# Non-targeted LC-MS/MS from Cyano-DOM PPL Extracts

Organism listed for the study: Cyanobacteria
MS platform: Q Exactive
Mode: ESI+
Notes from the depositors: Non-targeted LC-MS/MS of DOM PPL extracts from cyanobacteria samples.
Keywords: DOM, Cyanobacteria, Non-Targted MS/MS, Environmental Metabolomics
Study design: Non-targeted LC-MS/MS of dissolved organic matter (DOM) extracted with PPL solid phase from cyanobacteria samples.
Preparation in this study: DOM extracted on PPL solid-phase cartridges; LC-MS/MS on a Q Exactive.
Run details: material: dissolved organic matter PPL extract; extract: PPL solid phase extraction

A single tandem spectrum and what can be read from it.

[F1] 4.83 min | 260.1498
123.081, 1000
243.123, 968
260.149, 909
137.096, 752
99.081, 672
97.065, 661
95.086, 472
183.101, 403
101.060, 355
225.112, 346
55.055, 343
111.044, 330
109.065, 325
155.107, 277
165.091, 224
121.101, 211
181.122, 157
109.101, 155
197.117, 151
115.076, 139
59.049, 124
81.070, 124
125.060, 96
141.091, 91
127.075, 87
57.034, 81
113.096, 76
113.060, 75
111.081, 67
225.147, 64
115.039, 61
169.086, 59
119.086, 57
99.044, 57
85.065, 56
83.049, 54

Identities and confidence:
F1 (260.1498): Tentative composition C12H22NO5+. (p = 0.64).
Fragment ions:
- m/z 55.055 C4H7+
- m/z 57.034 C3H5O+
- m/z 59.049 C3H7O+
- m/z 81.070 C6H9+
- m/z 83.049 C5H7O+
- m/z 85.065 C5H9O+
- m/z 95.086 C7H11+
- m/z 97.065 C6H9O+
- m/z 99.044 C5H7O2+
- m/z 99.081 C6H11O+
- m/z 101.060 C5H9O2+
- m/z 109.065 C7H9O+
- m/z 109.101 C8H13+
- m/z 111.044 C6H7O2+
- m/z 111.081 C7H11O+
- m/z 113.060 C6H9O2+
- m/z 113.096 C7H13O+
- m/z 115.039 C5H7O3+
- m/z 115.076 C6H11O2+
- m/z 119.086 C9H11+
- m/z 121.101 C9H13+
- m/z 123.081 C8H11O+
- m/z 125.060 C7H9O2+
- m/z 127.075 C7H11O2+
- m/z 137.096 C9H13O+
- m/z 141.091 C8H13O2+
- m/z 155.107 C9H15O2+
- m/z 165.091 C10H13O2+
- m/z 169.086 C9H13O3+
- m/z 181.122 C11H17O2+
- m/z 183.101 C10H15O3+
- m/z 197.117 C11H17O3+
- m/z 225.112 C12H17O4+
- m/z 243.123 C12H19O5+
- m/z 260.149 C12H22NO5+ (precursor)
